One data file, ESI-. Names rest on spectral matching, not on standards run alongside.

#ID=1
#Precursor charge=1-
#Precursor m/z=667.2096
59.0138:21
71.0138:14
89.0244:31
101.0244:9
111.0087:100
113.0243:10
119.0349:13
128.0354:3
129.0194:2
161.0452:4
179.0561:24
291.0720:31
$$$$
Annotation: Tentative composition C27H39O19-. (p = 0.81). Energy setting: 27.5.
Assigned peaks: m/z 291.0720 C11H15O9-; m/z 179.0561 C6H11O6-; m/z 161.0452 C6H9O5-; m/z 119.0349 C4H7O4-; m/z 113.0243 C5H5O3-; m/z 111.0087 C5H3O3-; m/z 101.0244 C4H5O3-; m/z 89.0244 C3H5O3-; m/z 71.0138 C3H3O2-; m/z 59.0138 C2H3O2-

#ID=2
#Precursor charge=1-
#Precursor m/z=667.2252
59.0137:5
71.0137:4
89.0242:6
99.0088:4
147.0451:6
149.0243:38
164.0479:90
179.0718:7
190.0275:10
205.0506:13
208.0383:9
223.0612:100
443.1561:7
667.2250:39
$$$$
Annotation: C31H39O16-; most likely C31H40O16 as [M-H]-. No structure assigned. Likely class: Cinnamic acids and derivatives. (p = 0.99). Energy setting: 27.5.
Assigned peaks: m/z 667.2250 C31H39O16- (precursor); m/z 443.1561 C20H27O11-; m/z 223.0612 C11H11O5-; m/z 205.0506 C11H9O4-; m/z 179.0718 C10H11O3-; m/z 164.0479 C9H8O3-•; m/z 149.0243 C8H5O3-; m/z 147.0451 C9H7O2-; m/z 89.0242 C3H5O3-; m/z 71.0137 C3H3O2-; m/z 59.0137 C2H3O2-

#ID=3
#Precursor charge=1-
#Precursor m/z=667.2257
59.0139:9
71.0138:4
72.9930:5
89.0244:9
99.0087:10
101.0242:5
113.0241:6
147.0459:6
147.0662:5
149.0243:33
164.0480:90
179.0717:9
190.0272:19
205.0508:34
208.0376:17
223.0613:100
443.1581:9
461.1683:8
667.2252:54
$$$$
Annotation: C31H39O16-; most likely C31H40O16 as [M-H]-. No structure assigned. Likely class: Cinnamic acids and derivatives. (p = 0.99). Energy setting: 27.5.
Assigned peaks: m/z 667.2252 C31H39O16- (precursor); m/z 461.1683 C20H29O12-; m/z 443.1581 C20H27O11-; m/z 223.0613 C11H11O5-; m/z 208.0376 C10H8O5-•; m/z 205.0508 C11H9O4-; m/z 190.0272 C10H6O4-•; m/z 179.0717 C10H11O3-; m/z 164.0480 C9H8O3-•; m/z 149.0243 C8H5O3-; m/z 147.0662 C6H11O4-; m/z 147.0459 C9H7O2-; m/z 113.0241 C5H5O3-; m/z 101.0242 C4H5O3-; m/z 99.0087 C4H3O3-; m/z 89.0244 C3H5O3-; m/z 72.9930 C2HO3-; m/z 71.0138 C3H3O2-; m/z 59.0139 C2H3O2-

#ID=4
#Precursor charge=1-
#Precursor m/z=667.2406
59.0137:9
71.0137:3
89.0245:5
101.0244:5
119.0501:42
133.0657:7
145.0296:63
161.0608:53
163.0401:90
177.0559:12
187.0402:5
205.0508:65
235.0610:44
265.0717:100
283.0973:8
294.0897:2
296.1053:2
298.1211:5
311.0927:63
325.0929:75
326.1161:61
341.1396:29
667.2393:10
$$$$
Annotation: Composition C35H39O13-; not identified further. (p = 1.00). Energy setting: 27.5.
Assigned peaks: m/z 667.2393 C35H39O13- (precursor); m/z 341.1396 C20H21O5-; m/z 326.1161 C19H18O5-•; m/z 325.0929 C15H17O8-; m/z 311.0927 C18H15O5-; m/z 283.0973 C17H15O4-; m/z 265.0717 C13H13O6-; m/z 235.0610 C12H11O5-; m/z 205.0508 C11H9O4-; m/z 187.0402 C11H7O3-; m/z 177.0559 C10H9O3-; m/z 163.0401 C9H7O3-; m/z 161.0608 C10H9O2-; m/z 145.0296 C9H5O2-; m/z 133.0657 C9H9O-; m/z 119.0501 C8H7O-; m/z 101.0244 C4H5O3-; m/z 89.0245 C3H5O3-; m/z 59.0137 C2H3O2-

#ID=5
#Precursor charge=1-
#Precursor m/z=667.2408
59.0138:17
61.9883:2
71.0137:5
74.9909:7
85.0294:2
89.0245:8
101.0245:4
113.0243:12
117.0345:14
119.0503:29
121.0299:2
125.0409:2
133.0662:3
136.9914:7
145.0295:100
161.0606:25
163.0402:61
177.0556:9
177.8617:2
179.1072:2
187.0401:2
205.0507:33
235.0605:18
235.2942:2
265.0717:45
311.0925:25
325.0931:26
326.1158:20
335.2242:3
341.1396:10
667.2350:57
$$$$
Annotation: Level 3: C34H38O11 | [M+HCOO]- | O=C(CCc1ccc(O)cc1)CC(CCc1ccc(O)cc1)OC1OC(COC(=O)C=Cc2ccc(O)cc2)C(O)C(O)C1O or isomer. Class: Diarylheptanoids. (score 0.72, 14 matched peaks). Energy setting: 27.5.
Assigned peaks: m/z 667.2350 C35H39O13- (precursor); m/z 325.0931 C15H17O8-; m/z 265.0717 C13H13O6-; m/z 235.0605 C12H11O5-; m/z 205.0507 C11H9O4-; m/z 187.0401 C11H7O3-; m/z 177.0556 C10H9O3-; m/z 163.0402 C9H7O3-; m/z 161.0606 C10H9O2-; m/z 145.0295 C9H5O2-; m/z 133.0662 C9H9O-; m/z 121.0299 C7H5O2-; m/z 119.0503 C8H7O-; m/z 117.0345 C8H5O-; m/z 113.0243 C5H5O3-

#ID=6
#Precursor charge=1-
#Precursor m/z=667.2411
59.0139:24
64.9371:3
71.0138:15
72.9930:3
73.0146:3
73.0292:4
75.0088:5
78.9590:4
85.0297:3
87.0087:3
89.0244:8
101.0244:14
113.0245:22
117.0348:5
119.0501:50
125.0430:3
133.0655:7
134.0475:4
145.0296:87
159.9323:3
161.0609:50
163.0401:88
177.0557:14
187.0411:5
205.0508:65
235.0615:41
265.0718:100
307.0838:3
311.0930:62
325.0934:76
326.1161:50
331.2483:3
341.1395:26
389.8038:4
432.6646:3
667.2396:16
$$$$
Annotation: Composition C35H39O13-; not identified further. (p = 1.00). Energy setting: 27.5.
Assigned peaks: m/z 667.2396 C35H39O13- (precursor); m/z 341.1395 C20H21O5-; m/z 326.1161 C19H18O5-•; m/z 325.0934 C15H17O8-; m/z 311.0930 C18H15O5-; m/z 265.0718 C13H13O6-; m/z 235.0615 C12H11O5-; m/z 205.0508 C11H9O4-; m/z 187.0411 C11H7O3-; m/z 177.0557 C10H9O3-; m/z 163.0401 C9H7O3-; m/z 161.0609 C10H9O2-; m/z 145.0296 C9H5O2-; m/z 133.0655 C9H9O-; m/z 119.0501 C8H7O-; m/z 117.0348 C8H5O-; m/z 113.0245 C5H5O3-; m/z 101.0244 C4H5O3-; m/z 89.0244 C3H5O3-; m/z 75.0088 C2H3O3-; m/z 71.0138 C3H3O2-; m/z 59.0139 C2H3O2-

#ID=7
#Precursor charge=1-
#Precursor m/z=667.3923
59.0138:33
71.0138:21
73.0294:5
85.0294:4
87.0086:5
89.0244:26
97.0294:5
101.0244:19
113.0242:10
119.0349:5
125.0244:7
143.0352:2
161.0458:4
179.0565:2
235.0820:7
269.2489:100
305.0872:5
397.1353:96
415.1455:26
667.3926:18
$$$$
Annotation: Composition C32H59O14-; not identified further. Likely class: Glycerolipids. (p = 1.00). Energy setting: 27.5.
Assigned peaks: m/z 667.3926 C32H59O14- (precursor); m/z 415.1455 C15H27O13-; m/z 397.1353 C15H25O12-; m/z 305.0872 C12H17O9-; m/z 269.2489 C17H33O2-; m/z 235.0820 C9H15O7-; m/z 161.0458 C6H9O5-; m/z 125.0244 C6H5O3-; m/z 119.0349 C4H7O4-; m/z 113.0242 C5H5O3-; m/z 101.0244 C4H5O3-; m/z 97.0294 C5H5O2-; m/z 89.0244 C3H5O3-; m/z 87.0086 C3H3O3-; m/z 85.0294 C4H5O2-; m/z 73.0294 C3H5O2-; m/z 71.0138 C3H3O2-; m/z 59.0138 C2H3O2-

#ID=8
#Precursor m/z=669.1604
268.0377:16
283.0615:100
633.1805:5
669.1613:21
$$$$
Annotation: Unassigned. Energy setting: 27.5.

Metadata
Study organism: Coptis chinensis
Acquired on: Q Exactive
Study: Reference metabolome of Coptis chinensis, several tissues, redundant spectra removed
